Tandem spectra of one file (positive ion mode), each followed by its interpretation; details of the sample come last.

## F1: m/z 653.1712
strong (>30%): 347.077 [C17H15O8+]
medium (5-30%): 127.039 [C6H7O3+] 332.054 348.080 653.172 [C29H33O17+ (precursor)]
weak (<5%): 145.050 [C6H9O4+] 271.078
-> The ion is C29H33O17+. (p = 1.00). It comes off at 181 s.

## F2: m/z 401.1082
strong (>30%): 127.039 [C6H7O3+] 145.050 [C6H9O4+] 153.055 [C8H9O3+]
medium (5-30%): 81.034 [C5H5O+] 85.027 [C4H5O2+] 87.008 [C3H3O3+] 97.029 [C5H5O2+] 105.017 109.030 121.027 [C7H5O2+] 146.052 157.017 159.028 [C6H7O5+] 163.039 [C9H7O3+] 177.042 185.115 231.051 [C9H11O7+] 249.059 [C9H13O8+]
weak (<5%): 99.043 [C5H7O2+] 193.115 201.165 213.038 221.143 222.075 231.094 372.111 375.061 377.062
-> C17H21O11+; most likely C17H20O11 as [M+H]+. No structure assigned. (p = 0.98). It comes off at 147 s.
Possible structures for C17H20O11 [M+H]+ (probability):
- COC(=O)c1ccccc1OC1OC(COC(=O)CC(=O)O)C(O)C(O)C1O (in silico), p=18%
- other, p=82%

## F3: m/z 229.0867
strong (>30%): 229.087 [C14H13O3+ (precursor)]
medium (5-30%): 175.040 [C10H7O3+] 187.040 [C11H7O3+]
weak (<5%): 131.048 [C9H7O+] 142.085 147.044 [C9H7O2+] 153.072 155.060 155.086 [C12H11+] 159.044 [C10H7O2+] 171.041 173.065 176.041 185.059 [C12H9O2+] 187.076 [C12H11O2+] 200.045 201.057 201.089 202.058 202.094 205.006 211.077 213.055 [C13H9O3+] 214.062 215.068
-> The ion is C14H13O3+. (p = 1.00). It comes off at 22 s.

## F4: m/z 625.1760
strong (>30%): 317.066 [C16H13O7+]
medium (5-30%): 271.062 318.071 479.119 [C22H23O12+] 480.118 622.034
weak (<5%): 147.064 [C6H11O4+] 302.042
-> isorhamnetin-3-O-rutinoside, C28H32O16, [M+H]+, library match (level 2). SMILES COc1cc(-c2oc3cc(O)cc(O)c3c(=O)c2OC2OC(COC3OC(C)C(O)C(O)C3O)C(O)C(O)C2O)ccc1O Ambiguous: Isorhamnetin 3-O-neohesperidoside (COc1cc(-c2oc3cc(O)cc(O)c3c(=O)c2OC2OC(CO)C(O)C(O)C2OC2OC(C)C(O)C(O)C2O)ccc1O) fits too. It comes off at 161 s.

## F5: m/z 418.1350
strong (>30%): 99.045 [C5H7O2+] 127.039 [C6H7O3+] 145.049 [C6H9O4+] 153.056 [C8H9O3+] 231.050 [C9H11O7+] 249.061 [C9H13O8+]
medium (5-30%): 85.029 [C4H5O2+] 91.037 [C3H7O3+] 97.029 [C5H5O2+] 105.018 [C3H5O4+] 106.023 109.029 [C6H5O2+] 121.027 [C7H5O2+] 159.028 [C6H7O5+] 171.137 [C10H19O2+] 177.049 188.076 195.064 [C10H11O4+] 228.090 236.085 250.061 307.069 339.074 [C15H15O9+] 344.054 353.053 379.108 395.063 413.069
-> C17H24NO11+; most likely C17H20O11 as [M+NH4]+. No structure assigned. Class: Organooxygen compounds. (p = 0.94). It comes off at 147 s.
Possible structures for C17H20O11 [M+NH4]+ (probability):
- COC(=O)c1ccccc1OC1OC(COC(=O)CC(=O)O)C(O)C(O)C1O (in silico), p=11%
- other, p=89%

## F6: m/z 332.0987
strong (>30%): 105.034 [C7H5O+] 297.062 [C13H13O8+]
medium (5-30%): 106.037 123.044 [C7H7O2+] 129.022 147.032 149.060 [C9H9O2+] 150.063 165.041 193.031 269.058 315.077
weak (<5%): 77.038 101.023 [C4H5O3+] 110.953 112.839 141.053 [C7H9O3+] 149.100 215.030 298.064 299.069 321.066
-> C13H18NO9+; most likely C13H14O9 as [M+NH4]+. No structure assigned. (p = 0.96). It comes off at 67 s.
Possible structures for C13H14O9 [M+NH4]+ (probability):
- 2-benzoyloxy-3,4,5-trihydroxyhexanedioic acid, O=C(OC(C(=O)O)C(O)C(O)C(O)C(=O)O)c1ccccc1, p=50%
- O=C(OC(C(O)C(=O)O)C(O)C(O)C(=O)O)c1ccccc1 (in silico), p=4%
- other, p=46%

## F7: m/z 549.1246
strong (>30%): 313.072 [C17H13O6+] 343.083 [C18H15O7+] 549.125 [C25H25O14+ (precursor)]
medium (5-30%): 298.048 301.072 [C16H13O6+] 314.075 315.082 325.071 [C18H13O6+] 327.087 [C18H15O6+] 328.062 329.063 [C17H13O7+] 344.085 367.083 373.092 [C19H17O8+] 409.091 [C22H17O8+] 427.100 [C22H19O9+] 445.115 [C22H21O10+] 469.114 [C24H21O10+] 487.119 [C24H23O11+] 505.139 513.101 [C25H21O12+] 526.989
weak (<5%): 115.963 144.066 175.041 286.085 391.080 [C22H15O7+] 531.116 [C25H23O13+]
-> C25H25O14+; most likely C25H24O14 as [M+H]+. No structure assigned. (p = 0.97). It comes off at 163 s.

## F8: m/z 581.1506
strong (>30%): 329.067 [C17H13O7+] 581.151 [C26H29O15+ (precursor)]
medium (5-30%): 123.049 177.053 207.067 [C11H11O4+] 223.098 [C12H15O4+] 299.057 [C16H11O6+] 300.058 311.051 313.120 [C22H17O2+] 315.092 [C10H19O11+] 325.072 [C18H13O6+] 330.068 337.087 [C23H13O3+] 339.086 [C19H15O6+] 339.120 [C20H19O5+] 349.136 353.099 [C20H17O6+] 379.084 [C14H19O12+] 413.088 [C21H17O9+] 431.093 [C21H19O10+] 449.109 [C21H21O11+] 480.138 541.777 578.165 578.238 578.324 579.203
-> The ion is C26H29O15+. (p = 0.98). It comes off at 128 s.

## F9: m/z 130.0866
strong (>30%): 130.087 [C6H12NO2+ (precursor)]
medium (5-30%): 84.080 [C5H10N+]
weak (<5%): 85.025 85.052 86.096 [C5H12N+] 99.045 [C5H7O2+] 101.022 110.983 112.075 [C6H10NO+] 113.021 119.002
-> The ion is C6H12NO2+. (p = 1.00). It comes off at 18 s.

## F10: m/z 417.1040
strong (>30%): 105.019 [C3H5O4+] 127.040 [C6H7O3+] 137.022 [C7H5O3+] 145.049 [C6H9O4+] 169.050 [C8H9O4+] 231.050 [C9H11O7+]
medium (5-30%): 85.028 [C4H5O2+] 86.033 87.005 97.028 [C5H5O2+] 99.043 [C5H7O2+] 105.070 [C8H9+] 109.028 [C6H5O2+] 123.114 128.043 146.049 147.031 177.036 177.054 [C10H9O3+] 179.034 [C9H7O4+] 206.118 245.040 249.056 [C16H9O3+] 323.075 [C15H15O8+] 329.116 331.097 357.103 415.177
-> C17H21O12+; most likely C17H20O12 as [M+H]+. No structure assigned. (p = 0.94). It comes off at 141 s.

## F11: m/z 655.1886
strong (>30%): 347.077 [C17H15O8+]
medium (5-30%): 332.053 348.082 509.132 [C23H25O13+]
weak (<5%): 85.028 177.055 [C10H9O3+] 510.130
-> The ion is C29H35O17+. (p = 1.00). It comes off at 163 s.

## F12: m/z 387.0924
strong (>30%): 177.054 [C10H9O3+] 303.106 [C13H19O8+]
medium (5-30%): 85.027 [C4H5O2+] 117.031 145.029 [C9H5O2+] 149.062 178.060 223.125 246.107
weak (<5%): 146.031 151.076 166.056 207.139 251.221 285.093 300.093 301.093 [C13H17O8+] 342.079 343.120
-> C16H19O11+; most likely C16H18O11 as [M+H]+. No structure assigned. (p = 0.94). It comes off at 101 s.
Possible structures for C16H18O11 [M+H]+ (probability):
- O-Feruloylgalactaric acid, COc1cc(C=CC(=O)OC(C(=O)O)C(O)C(O)C(O)C(=O)O)ccc1O, p=30%
- other, p=70%

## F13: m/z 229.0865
strong (>30%): 229.087 [C14H13O3+ (precursor)]
medium (5-30%): 175.038 [C10H7O3+] 187.038 [C11H7O3+]
weak (<5%): 129.072 131.048 [C9H7O+] 147.044 [C9H7O2+] 152.062 155.090 159.043 [C10H7O2+] 170.906 173.058 [C11H9O2+] 176.042 186.070 186.957 187.078 188.043 188.078 188.969 189.053 [C11H9O3+] 193.091 201.054 [C12H9O3+] 201.090 [C13H13O2+] 204.970 206.042 211.076 [C14H11O2+] 212.915 213.055 [C13H9O3+] 214.060
-> The ion is C14H13O3+. (p = 1.00). It comes off at 57 s.

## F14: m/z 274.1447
strong (>30%): 202.087 [C12H12NO2+] 274.145 [C16H20NO3+ (precursor)]
medium (5-30%): 144.081 [C10H10N+] 172.077 [C11H10NO+] 226.088 [C14H12NO2+] 256.134 [C16H18NO2+]
weak (<5%): 160.075 176.073 184.073 200.072 203.092 216.104 224.109 225.111 234.954 241.108 257.142
-> C16H20NO3+; most likely C16H19NO3 as [M+H]+. No structure assigned. (p = 0.93). It comes off at 114 s.
Possible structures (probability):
- COc1c(CC2OC2(C)C)c(=O)n(C)c2ccccc12 as [M+H]+, p=14%
- Edulinine, COc1c(CC(O)C(C)(C)O)c(=O)n(C)c2ccccc12 as [M+H-H2O]+, p=11%
- Orijanone, COc1c(CC(=O)C(C)C)c(=O)n(C)c2ccccc12 as [M+H]+, p=11%
- COc1c2c(nc3c(C)cccc13)OC(C(C)(C)O)C2 as [M+H]+ (in silico), p=6%
- other, p=58%

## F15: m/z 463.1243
strong (>30%): 313.072 [C17H13O6+] 343.084 [C18H15O7+] 445.110 [C22H21O10+] 463.126 [C22H23O11+ (precursor)]
medium (5-30%): 161.060 [C10H9O2+] 218.083 298.051 300.065 314.078 325.070 [C18H13O6+] 328.060 338.082 339.086 [C19H15O6+] 344.086 353.107 367.084 368.086 379.078 [C21H15O7+] 397.097 409.093 [C22H17O8+] 427.104 [C22H19O9+] 428.112 446.118
weak (<5%): 327.083 [C18H15O6+] 329.061 373.093 [C19H17O8+] 381.104 391.076
-> The ion is C22H23O11+. Class: Flavonoids. (p = 1.00). It comes off at 148 s.

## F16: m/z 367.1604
strong (>30%): 119.070 [C5H11O3+] 145.050 [C6H9O4+] 245.103 [C11H17O6+]
medium (5-30%): 83.048 [C5H7O+] 85.029 [C4H5O2+] 97.029 [C5H5O2+] 101.060 [C5H9O2+] 127.040 [C6H7O3+] 227.091 246.103 263.114 [C11H19O7+] 325.060
weak (<5%): 109.027 [C6H5O2+] 146.052 187.060 [C8H11O5+] 209.082
-> C15H27O10+; most likely C15H26O10 as [M+H]+. No structure assigned. Class: Saccharolipids. (p = 0.97). It comes off at 102 s.

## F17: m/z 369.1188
strong (>30%): 175.039 [C10H7O3+] 207.066 [C11H11O4+]
medium (5-30%): 119.050 [C8H7O+] 147.045 [C9H7O2+] 208.068 351.108 [C17H19O8+] 369.120 [C17H21O9+ (precursor)]
weak (<5%): 85.026 109.026 179.069 [C10H11O3+] 304.090 344.106 352.118
-> The ion is C17H21O9+. (p = 1.00). It comes off at 168 s.

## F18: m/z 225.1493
strong (>30%): 133.068 151.076 [C9H11O2+] 161.133 [C12H17+] 169.085 [C9H13O3+] 178.988 207.138 [C13H19O2+]
medium (5-30%): 81.071 [C6H9+] 105.072 109.066 [C7H9O+] 121.101 [C9H13+] 122.106 127.078 143.012 146.989 159.069 159.977 165.032 170.095 171.114 174.044 179.143 [C12H19O+] 181.080 187.101 196.083 202.006 207.994 217.037 218.053
-> The ion is C13H21O3+. (p = 0.94). It comes off at 157 s.
Possible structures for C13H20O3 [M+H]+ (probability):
- CCC(=O)C(C)C1=C(C)C(=O)C(C)C(C)O1, p=13%
- CC(C)C1OCC2CC1C(C(=O)O)=CC2C (in silico), p=3%
- other, p=84%

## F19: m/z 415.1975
strong (>30%): 119.084 [C9H11+] 121.101 [C9H13+] 149.097 [C10H13O+] 167.106 [C10H15O2+] 311.148 [C16H23O6+]
medium (5-30%): 81.035 93.070 [C7H9+] 107.088 111.041 122.106 131.086 [C10H11+] 145.047 150.096 185.022 217.158 [C15H21O+] 222.938 273.101 283.153 [C15H23O5+] 284.152 286.143 293.142 294.144 299.116 312.154 327.160 373.071 379.179 389.081
-> The ion is C20H31O9+. (p = 0.99). It comes off at 186 s.

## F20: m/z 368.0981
strong (>30%): 206.045 [C10H8NO4+]
medium (5-30%): 178.051 [C9H8NO3+] 207.049 368.100 [C16H18NO9+ (precursor)]
weak (<5%): 249.064
-> C16H18NO9+; most likely C16H17NO9 as [M+H]+. No structure assigned. (p = 0.97). It comes off at 73 s.
Possible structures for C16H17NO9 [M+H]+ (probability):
- Xanthurenate-8-O-glucoside, O=C(O)c1cc(O)c2cccc(OC3OC(CO)C(O)C(O)C3O)c2n1, p=16%
- other, p=84%

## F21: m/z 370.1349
strong (>30%): 85.028 [C4H5O2+] 87.008 [C3H3O3+] 105.017 [C3H5O4+] 127.038 [C6H7O3+] 145.050 [C6H9O4+] 231.054 249.062 [C9H13O8+] 329.121
medium (5-30%): 97.028 [C5H5O2+] 101.064 109.026 110.035 116.966 128.044 146.056 147.046 159.000 159.027 [C6H7O5+] 177.009 177.053 [C10H9O3+] 181.093 191.022 206.048 209.034 250.073 287.106 327.157 364.122
-> The ion is C13H24NO11+. (p = 0.98). It comes off at 77 s.

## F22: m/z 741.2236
strong (>30%): 283.061 [C16H11O5+] 313.071 [C17H13O6+] 314.071 337.073 [C12H17O11+] 367.081 [C20H15O7+] 379.081 [C21H15O7+] 397.094 415.102 [C21H19O9+] 741.221 [C33H41O19+ (precursor)]
medium (5-30%): 85.027 [C4H5O2+] 137.058 197.121 267.072 [C9H15O9+] 284.064 295.059 [C17H11O5+] 325.079 349.074 [C13H17O11+] 367.045 [C19H11O8+] 398.092 416.099 433.122 434.107 471.096 [C16H23O16+] 476.096 577.148 723.209 [C33H39O18+] 738.243 739.193
-> C33H41O19+; most likely C33H40O19 as [M+H]+. No structure assigned. (p = 0.94). It comes off at 123 s.

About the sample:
Organism or sample type: Citrus sinensis
MS platform: maXis 4G
Preparation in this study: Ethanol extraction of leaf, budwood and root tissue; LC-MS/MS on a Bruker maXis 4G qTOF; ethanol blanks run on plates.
This injection: extract: ethanol; genotype: rootstock Swingle; disease rating: 1; setting: orchard grove; strain: Hamlin scion; material: Leaf
Study: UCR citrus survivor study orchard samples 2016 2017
